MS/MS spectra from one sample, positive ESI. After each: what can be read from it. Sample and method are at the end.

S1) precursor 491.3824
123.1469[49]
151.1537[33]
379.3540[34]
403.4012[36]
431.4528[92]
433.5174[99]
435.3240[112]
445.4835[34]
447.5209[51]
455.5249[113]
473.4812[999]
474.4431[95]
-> No confident match or formula. Eluted at 39.5 min.

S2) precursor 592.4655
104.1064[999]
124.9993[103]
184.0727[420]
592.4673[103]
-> Lipid LPC O-24:1 (C32H66NO6P, [M+H]+); chains and positions are not fixed. Confidence 0.94. Eluted at 39.5 min.
Peaks: m/z 104.1064 C5H14NO+; m/z 124.9993 C2H6O4P+; m/z 184.0727 C5H15NO4P+; m/z 592.4673 precursor

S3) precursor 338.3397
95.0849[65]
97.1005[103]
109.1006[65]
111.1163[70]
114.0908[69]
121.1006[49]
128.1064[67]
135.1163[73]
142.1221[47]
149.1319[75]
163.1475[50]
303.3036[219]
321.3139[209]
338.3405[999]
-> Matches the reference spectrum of FA 22:1 amide: C22H43NO, ion [M+H]+. Belongs to fatty acid amide. Eluted at 39.6 min.
Peaks: m/z 97.1005 C7H13+; m/z 109.1006 C8H13+; m/z 111.1163 C8H15+; m/z 114.0908 C6H12NO+; m/z 121.1006 C9H13+; m/z 128.1064 C7H14NO+; m/z 135.1163 C10H15+; m/z 142.1221 C8H16NO+; m/z 149.1319 C11H17+; m/z 163.1475 C12H19+; m/z 303.3036 C22H39+ (loss of H2O + NH3); m/z 321.3139 C22H41O+ (loss of NH3); m/z 338.3405 precursor

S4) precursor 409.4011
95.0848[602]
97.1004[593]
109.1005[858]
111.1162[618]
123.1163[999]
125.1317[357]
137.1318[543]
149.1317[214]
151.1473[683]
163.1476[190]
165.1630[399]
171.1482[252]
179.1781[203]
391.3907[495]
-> C27H53O2+; most likely C27H52O2 as [M+H]+. No structure assigned. Confidence 0.93. Eluted at 39.7 min.
Peaks: m/z 95.0848 C7H11+; m/z 97.1004 C7H13+; m/z 109.1005 C8H13+; m/z 111.1162 C8H15+; m/z 123.1163 C9H15+; m/z 125.1317 C9H17+; m/z 137.1318 C10H17+; m/z 149.1317 C11H17+; m/z 151.1473 C11H19+; m/z 163.1476 C12H19+; m/z 165.1630 C12H21+; m/z 179.1781 C13H23+; m/z 391.3907 C27H51O+ (loss of H2O)

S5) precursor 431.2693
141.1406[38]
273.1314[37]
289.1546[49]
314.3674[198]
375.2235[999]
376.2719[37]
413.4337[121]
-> Unassigned. Eluted at 39.8 min.

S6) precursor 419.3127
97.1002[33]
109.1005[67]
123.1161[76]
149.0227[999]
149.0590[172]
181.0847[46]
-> C26H43O4+; most likely C26H42O4 as [M+H]+. No structure assigned. Likely class: Benzene and substituted derivatives. Confidence 0.97. Eluted at 40.3 min.
Peaks: m/z 109.1005 C8H13+; m/z 123.1161 C9H15+; m/z 149.0227 C8H5O3+; m/z 149.0590 C9H9O2+; m/z 181.0847 C10H13O3+
Chance of each structure for C26H42O4 [M+H]+: Diisononyl phthalate, CC(C)CCCCCCOC(=O)c1ccccc1C(=O)OCCCCCCC(C)C 0.24; 2-(16-methylheptadecoxycarbonyl)benzoic acid, CC(C)CCCCCCCCCCCCCCCOC(=O)c1ccccc1C(=O)O 0.07; 2-octadecoxycarbonylbenzoic acid, CCCCCCCCCCCCCCCCCCOC(=O)c1ccccc1C(=O)O 0.06; Octyl decyl phthalate, CCCCCCCCCCOC(=O)c1ccccc1C(=O)OCCCCCCCC 0.04; bis(2,3-dimethylheptan-2-yl) benzene-1,2-dicarboxylate, CCCCC(C)C(C)(C)OC(=O)c1ccccc1C(=O)OC(C)(C)C(C)CCCC 0.03; something else 0.56

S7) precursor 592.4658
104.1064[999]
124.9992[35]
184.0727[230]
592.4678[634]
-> Lipid LPC O-24:1 (C32H66NO6P, [M+H]+); chains and positions are not fixed. Confidence 0.94. Eluted at 40.6 min.
Peaks: m/z 104.1064 C5H14NO+; m/z 184.0727 C5H15NO4P+; m/z 592.4678 precursor

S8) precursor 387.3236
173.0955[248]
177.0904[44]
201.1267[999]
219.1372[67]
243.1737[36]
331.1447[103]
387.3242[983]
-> Ion formula probably C26H43O2+. Confidence 0.64. Eluted at 40.9 min.
Peaks: m/z 173.0955 C12H13O+; m/z 177.0904 C11H13O2+; m/z 201.1267 C14H17O+; m/z 219.1372 C14H19O2+; m/z 387.3242 precursor

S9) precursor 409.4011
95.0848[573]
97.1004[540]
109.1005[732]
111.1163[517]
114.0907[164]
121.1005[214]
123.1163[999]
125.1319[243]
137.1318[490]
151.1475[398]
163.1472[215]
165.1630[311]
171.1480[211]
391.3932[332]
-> C27H53O2+; most likely C27H52O2 as [M+H]+. No structure assigned. Confidence 0.93. Eluted at 41.1 min.
Peaks: m/z 95.0848 C7H11+; m/z 97.1004 C7H13+; m/z 109.1005 C8H13+; m/z 111.1163 C8H15+; m/z 121.1005 C9H13+; m/z 123.1163 C9H15+; m/z 125.1319 C9H17+; m/z 137.1318 C10H17+; m/z 151.1475 C11H19+; m/z 163.1472 C12H19+; m/z 165.1630 C12H21+; m/z 391.3932 C27H51O+ (loss of H2O)

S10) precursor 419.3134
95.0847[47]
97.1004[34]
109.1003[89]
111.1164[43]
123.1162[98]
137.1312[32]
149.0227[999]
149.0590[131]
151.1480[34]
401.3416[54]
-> C26H43O4+; most likely C26H42O4 as [M+H]+. No structure assigned. Likely class: Benzene and substituted derivatives. Confidence 0.95. Eluted at 41.4 min.
Peaks: m/z 95.0847 C7H11+; m/z 109.1003 C8H13+; m/z 111.1164 C8H15+; m/z 123.1162 C9H15+; m/z 149.0227 C8H5O3+; m/z 149.0590 C9H9O2+
Chance of each structure for C26H42O4 [M+H]+: Diisononyl phthalate, CC(C)CCCCCCOC(=O)c1ccccc1C(=O)OCCCCCCC(C)C 0.24; 2-(16-methylheptadecoxycarbonyl)benzoic acid, CC(C)CCCCCCCCCCCCCCCOC(=O)c1ccccc1C(=O)O 0.07; 2-octadecoxycarbonylbenzoic acid, CCCCCCCCCCCCCCCCCCOC(=O)c1ccccc1C(=O)O 0.06; Octyl decyl phthalate, CCCCCCCCCCOC(=O)c1ccccc1C(=O)OCCCCCCCC 0.04; bis(2,3-dimethylheptan-2-yl) benzene-1,2-dicarboxylate, CCCCC(C)C(C)(C)OC(=O)c1ccccc1C(=O)OC(C)(C)C(C)CCCC 0.03; something else 0.56

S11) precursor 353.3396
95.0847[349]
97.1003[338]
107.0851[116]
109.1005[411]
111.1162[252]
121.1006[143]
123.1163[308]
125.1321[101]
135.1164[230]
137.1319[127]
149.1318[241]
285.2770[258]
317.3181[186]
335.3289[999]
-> C23H45O2+; most likely C23H44O2 as [M+H]+. No structure assigned. Confidence 0.83. Eluted at 42.1 min.
Peaks: m/z 95.0847 C7H11+; m/z 97.1003 C7H13+; m/z 107.0851 C8H11+; m/z 109.1005 C8H13+; m/z 111.1162 C8H15+; m/z 121.1006 C9H13+; m/z 123.1163 C9H15+; m/z 125.1321 C9H17+; m/z 135.1164 C10H15+; m/z 137.1319 C10H17+; m/z 149.1318 C11H17+; m/z 285.2770 C18H37O2+ (loss of C5H8); m/z 317.3181 C23H41+ (loss of 2 H2O); m/z 335.3289 C23H43O+ (loss of H2O)

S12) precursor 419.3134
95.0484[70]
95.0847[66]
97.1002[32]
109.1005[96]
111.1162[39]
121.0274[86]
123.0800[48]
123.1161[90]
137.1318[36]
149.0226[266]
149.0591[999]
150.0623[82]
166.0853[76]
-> C26H43O4+; most likely C26H42O4 as [M+H]+. No structure assigned. Confidence 0.90. Eluted at 42.5 min.
Peaks: m/z 95.0484 C6H7O+; m/z 95.0847 C7H11+; m/z 109.1005 C8H13+; m/z 121.0274 C7H5O2+; m/z 123.0800 C8H11O+; m/z 123.1161 C9H15+; m/z 149.0226 C8H5O3+; m/z 149.0591 C9H9O2+

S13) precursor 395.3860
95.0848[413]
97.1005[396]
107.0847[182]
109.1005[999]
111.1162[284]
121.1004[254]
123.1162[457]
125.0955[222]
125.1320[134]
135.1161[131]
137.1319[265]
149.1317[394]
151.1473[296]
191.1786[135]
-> C26H51O2+; most likely C26H50O2 as [M+H]+. No structure assigned. Confidence 0.77. Eluted at 42.7 min.
Peaks: m/z 95.0848 C7H11+; m/z 97.1005 C7H13+; m/z 107.0847 C8H11+; m/z 109.1005 C8H13+; m/z 111.1162 C8H15+; m/z 121.1004 C9H13+; m/z 123.1162 C9H15+; m/z 125.0955 C8H13O+; m/z 125.1320 C9H17+; m/z 135.1161 C10H15+; m/z 137.1319 C10H17+; m/z 149.1317 C11H17+; m/z 151.1473 C11H19+; m/z 191.1786 C14H23+

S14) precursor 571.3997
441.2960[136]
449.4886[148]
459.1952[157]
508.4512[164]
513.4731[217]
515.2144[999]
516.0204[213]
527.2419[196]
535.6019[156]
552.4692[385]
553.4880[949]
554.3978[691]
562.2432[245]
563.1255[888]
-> No confident match or formula. Eluted at 42.9 min.

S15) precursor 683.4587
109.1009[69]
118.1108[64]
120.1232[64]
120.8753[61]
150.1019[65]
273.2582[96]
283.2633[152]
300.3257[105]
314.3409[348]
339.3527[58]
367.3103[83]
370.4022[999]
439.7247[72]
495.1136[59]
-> Composition C40H63N2O7+; not identified further. This ion alone may not settle the call. Confidence 0.93. Eluted at 43.0 min.
Peaks: m/z 109.1009 C8H13+; m/z 283.2633 C18H35O2+; m/z 300.3257 C19H42NO+; m/z 314.3409 C20H44NO+; m/z 367.3103 C25H39N2+; m/z 370.4022 C24H52NO+

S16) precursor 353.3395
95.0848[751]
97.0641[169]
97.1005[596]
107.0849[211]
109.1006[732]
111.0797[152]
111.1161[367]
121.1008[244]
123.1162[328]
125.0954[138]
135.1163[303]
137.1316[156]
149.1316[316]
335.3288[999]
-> C23H45O2+; most likely C23H44O2 as [M+H]+. No structure assigned. Confidence 0.82. Eluted at 43.3 min.
Peaks: m/z 95.0848 C7H11+; m/z 97.0641 C6H9O+; m/z 97.1005 C7H13+; m/z 107.0849 C8H11+; m/z 109.1006 C8H13+; m/z 111.0797 C7H11O+; m/z 111.1161 C8H15+; m/z 121.1008 C9H13+; m/z 123.1162 C9H15+; m/z 125.0954 C8H13O+; m/z 135.1163 C10H15+; m/z 137.1316 C10H17+; m/z 149.1316 C11H17+; m/z 335.3288 C23H43O+ (loss of H2O)

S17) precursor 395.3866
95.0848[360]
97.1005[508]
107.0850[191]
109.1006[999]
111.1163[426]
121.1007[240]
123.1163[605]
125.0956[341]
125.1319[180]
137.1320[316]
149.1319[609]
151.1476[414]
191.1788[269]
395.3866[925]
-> C26H51O2+; most likely C26H50O2 as [M+H]+. No structure assigned. Confidence 0.77. Eluted at 43.7 min.
Peaks: m/z 95.0848 C7H11+; m/z 97.1005 C7H13+; m/z 107.0850 C8H11+; m/z 109.1006 C8H13+; m/z 111.1163 C8H15+; m/z 121.1007 C9H13+; m/z 123.1163 C9H15+; m/z 125.0956 C8H13O+; m/z 125.1319 C9H17+; m/z 137.1320 C10H17+; m/z 149.1319 C11H17+; m/z 151.1476 C11H19+; m/z 191.1788 C14H23+; m/z 395.3866 precursor

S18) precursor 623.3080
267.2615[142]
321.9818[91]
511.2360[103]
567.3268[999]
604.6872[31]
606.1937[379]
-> No confident match or formula. Eluted at 43.8 min.

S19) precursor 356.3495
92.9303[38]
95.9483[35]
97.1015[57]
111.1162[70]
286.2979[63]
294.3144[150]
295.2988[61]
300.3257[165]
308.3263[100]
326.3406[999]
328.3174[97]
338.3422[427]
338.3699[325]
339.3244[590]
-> C22H46NO2+; most likely C22H45NO2 as [M+H]+. No structure assigned. Confidence 0.94. Eluted at 43.9 min.
Peaks: m/z 97.1015 C7H13+; m/z 111.1162 C8H15+; m/z 294.3144 C20H40N+ (loss of C2H6O2); m/z 295.2988 C20H39O+ (loss of C2H7NO); m/z 300.3257 C19H42NO+ (loss of C3H4O); m/z 326.3406 C21H44NO+ (loss of CH2O); m/z 338.3422 C22H44NO+ (loss of H2O); m/z 339.3244 C22H43O2+ (loss of NH3)

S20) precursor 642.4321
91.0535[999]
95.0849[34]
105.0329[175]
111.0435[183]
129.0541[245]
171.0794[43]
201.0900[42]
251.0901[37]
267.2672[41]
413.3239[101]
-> C38H60NO7+; most likely C38H56O7 as [M+NH4]+. No structure assigned. Confidence 0.96. Eluted at 44.1 min.
Peaks: m/z 91.0535 C7H7+; m/z 105.0329 C7H5O+; m/z 111.0435 C6H7O2+; m/z 129.0541 C6H9O3+; m/z 171.0794 C12H11O+; m/z 201.0900 C13H13O2+; m/z 267.2672 C18H35O+; m/z 413.3239 C24H45O5+
Chance of each structure for C38H56O7 [M+NH4]+: CCCCCCCCCCCCCCCCCC(=O)OCC(O)C1OC(c2ccccc2)OC2COC(c3ccccc3)OC21 0.12; CC(C)CCCCCCCCCCCCCCC(=O)OCC(O)C1OC(c2ccccc2)OC2COC(c3ccccc3)OC21 0.04; something else 0.84

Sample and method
Sample origin: Homo sapiens
Acquired on: LTQ Orbitrap Velos
Treatment: icMERS-CoV infection
Method: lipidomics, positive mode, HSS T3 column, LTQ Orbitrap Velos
Extract: MPLEx chloroform phase (lipids)
Material: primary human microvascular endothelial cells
Time: 36 h
Dataset: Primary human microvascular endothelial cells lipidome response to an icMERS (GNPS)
